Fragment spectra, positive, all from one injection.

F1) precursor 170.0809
Tall [> 25 %] at m/z 110.0600 [C6H8NO+ loss of C2H4O2] 124.0756 [C7H10NO+ loss of CH2O2] 152.0705 [C8H10NO2+ loss of H2O] 170.0810 [C8H12NO3+ precursor].
Medium [5–25 %] at m/z 69.0699 [C5H9+ loss of C3H3NO3] 95.0491 [C6H7O+ loss of C2H5NO2] 97.0648 [C6H9O+ loss of C2H3NO2] 123.0439 [C7H7O2+ loss of CH5NO] 128.9507 141.0546 [C7H9O3+ loss of CH3N] 146.9613 146.9738 148.0183.
Short [≤ 5 %] at m/z 55.0181 [C3H3O+ loss of C5H9NO2] 67.0543 [C5H7+ loss of C3H5NO3] 70.0732 88.9684 92.0493 [C6H6N+ loss of C2H6O3] 96.0806 [C6H10N+ loss of C2H2O3] 98.0681 106.0650 [C7H8N+ loss of CH2O2 + H2O] 109.0646 113.0597 130.0079 134.0600 [C8H8NO+ loss of 2 H2O] 141.0739 142.0577 164.9838.
Assignment: Ion formula C8H12NO3+; adduct and structure open. Retention time: 151 s.

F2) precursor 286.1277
Tall [> 25 %] at m/z 99.0440 [C5H7O2+ loss of C8H13NO4] 152.0706 [C8H10NO2+ loss of C5H10O4] 170.0811 [C8H12NO3+ loss of C5H8O3] 176.0706 [C10H10NO2+ loss of C3H10O4] 218.0812 [C12H12NO3+ loss of CH8O3] 236.0915 [C12H14NO4+ loss of CH6O2] 250.1070 [C13H16NO4+ loss of 2 H2O] 268.1174 [C13H18NO5+ loss of H2O].
Medium [5–25 %] at m/z 70.0654 [C4H8N+] 71.0492 [C4H7O+] 84.0809 [C5H10N+] 128.0706 [C6H10NO2+ loss of C7H10O4] 138.0551 [C7H8NO2+ loss of C6H12O4] 140.0704 [C7H10NO2+ loss of C6H10O4] 149.0119 153.0785 155.0581 164.9842 190.0860 [C11H12NO2+ loss of C2H8O4] 222.0751 [C11H12NO4+ loss of C2H8O2] 237.0992 244.9507 286.1275 [C13H20NO6+ precursor].
Short [≤ 5 %] at m/z 100.0757 116.0706 150.0547 200.0710 208.0962.
Assignment: Likely formula C13H19NO6 ([M+H]+, ion C13H20NO6+). Retention time: 151 s.
Chance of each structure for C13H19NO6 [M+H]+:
- COC1=C(N2C(=O)CCC2CO)CC(O)(CO)CC1=O (0.10)
- other (0.90)

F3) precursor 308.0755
Tall [> 25 %] at m/z 262.0707 [C13H12NO5+ loss of CH2O2] 264.0863 [C13H14NO5+ loss of CO2] 308.0758 [C14H14NO7+ precursor].
Medium [5–25 %] at m/z 218.0811 [C12H12NO3+ loss of C2H2O4] 290.0663 [C14H12NO6+ loss of H2O].
Short [≤ 5 %] at m/z 84.0810 205.0739 246.0759 289.1179.
Assignment: Likely formula C14H13NO7 ([M+H]+, ion C14H14NO7+). Retention time: 152 s.
Chance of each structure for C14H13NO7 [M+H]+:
- CCC1(O)C(=O)OCc2c1cc1n(c2=O)CC(C(=O)O)=C1O (0.10)
- other (0.90)

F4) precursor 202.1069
Tall [> 25 %] at m/z 112.0757 [C6H10NO+ loss of C3H6O3] 156.1020 [C8H14NO2+ loss of CH2O2].
Medium [5–25 %] at m/z 156.1380 161.0296 184.0964 [C9H14NO3+ loss of H2O] 202.1072 [C9H16NO4+ precursor].
Short [≤ 5 %] at m/z 70.0652 [C4H8N+ loss of C5H8O4] 84.0808 86.0601 100.0754 128.0708 133.0343 138.1275 142.0862.
Assignment: Likely formula C9H15NO4 ([M+H]+, ion C9H16NO4+). Retention time: 153 s.

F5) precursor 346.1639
Tall [> 25 %] at m/z 346.1645 [C19H24NO5+ precursor].
Medium [5–25 %] at m/z 246.1124 [C14H16NO3+ loss of C5H8O2] 285.1356 [C17H19NO3+•].
Short [≤ 5 %] at m/z 55.0546 [C4H7+] 70.0652 72.0807 83.0492 [C5H7O+] 84.0807 [C5H10N+] 101.0597 [C5H9O2+] 136.0756 [C8H10NO+] 185.0837 186.0911 [C12H12NO+ loss of C7H12O4] 284.1290 [C17H18NO3+ loss of C2H6O2] 286.1433 [C17H20NO3+ loss of C2H4O2].
Assignment: Precursor ion composition C19H24NO5+; no structure assigned. Retention time: 153 s.

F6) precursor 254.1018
Tall [> 25 %] at m/z 140.0341 [C6H6NO3+ loss of C6H10O2] 208.0968 [C11H14NO3+ loss of CH2O2] 254.1010 [C12H16NO5+ precursor].
Medium [5–25 %] at m/z 60.0447 [C2H6NO+ loss of C10H10O4] 69.0336 [C4H5O+ loss of C8H11NO4] 69.0700 [C5H9+ loss of C7H7NO5] 81.0699 [C6H9+ loss of C6H7NO5] 84.0808 [C5H10N+ loss of C7H6O5] 101.0594 [C5H9O2+ loss of C7H7NO3] 120.0807 [C8H10N+ loss of C4H6O5] 166.0862 [C9H12NO2+ loss of C3H4O3] 189.0545 [C11H9O3+ loss of CH7NO2] 192.1013 [C11H14NO2+ loss of CH2O3] 207.1127 209.1002 213.0007 217.0960 218.0806 [C12H12NO3+ loss of 2 H2O] 218.0990 235.1071 236.0896 236.1291 237.0876.
Short [≤ 5 %] at m/z 70.0652 97.0648 164.1072 189.1027 219.0788.
Assignment: Likely formula C12H15NO5 ([M+H]+, ion C12H16NO5+). Retention time: 154 s.

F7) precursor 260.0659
Tall [> 25 %] at m/z 232.0715 [C11H10N3O3+ loss of CO] 260.0663 [C12H10N3O4+ precursor].
Medium [5–25 %] at m/z 84.0807 112.0754 123.0441 [C7H7O2+ loss of C5H3N3O2] 130.0861 149.0121 149.0595 [C9H9O2+ loss of C3HN3O2] 214.0615 [C11H8N3O2+ loss of CH2O2] 242.0555 [C12H8N3O3+ loss of H2O].
Short [≤ 5 %] at m/z 131.0016 184.9888 189.1237 198.0666 [C11H8N3O+ loss of CH2O3] 214.1077 223.0489.
Assignment: Best ion formula, uncertain: C12H10N3O4+. Retention time: 157 s.

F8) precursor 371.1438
Tall [> 25 %] at m/z 164.0705 [C9H10NO2+] 318.0970 [C16H16NO6+ loss of 2 H2O + NH3] 336.1069 [C16H18NO7+ loss of H2O + NH3].
Medium [5–25 %] at m/z 71.0855 [C5H11+] 84.0808 [C5H10N+] 101.0598 [C5H9O2+] 110.0713 111.0442 [C6H7O2+] 122.0603 [C7H8NO+] 126.0552 [C6H8NO2+] 127.0388 [C6H7O3+] 129.0547 [C6H9O3+] 136.0617 136.0757 [C8H10NO+] 147.0654 [C6H11O4+] 150.0551 [C8H8NO2+] 156.0769 168.0654 [C8H10NO3+] 182.0814 [C9H12NO3+ loss of C7H11NO5] 192.0648 [C10H10NO3+ loss of C6H13NO5] 272.0913 [C15H14NO4+ loss of CH9NO4] 290.1019 [C15H16NO5+ loss of CH7NO3] 300.0868 [C16H14NO5+ loss of H9NO3] 335.1214 353.1339 [C16H21N2O7+ loss of H2O] 353.2175.
Short [≤ 5 %] at m/z 70.0653 166.0495.
Assignment: Ion formula C16H23N2O8+; adduct and structure open. Retention time: 157 s.

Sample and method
Sample origin: Equus quagga boehmi
MS platform: Q Exactive
Material: feces
Extract: 50% methanol
Method: LC-MS/MS, Q Exactive, DDA
Dataset: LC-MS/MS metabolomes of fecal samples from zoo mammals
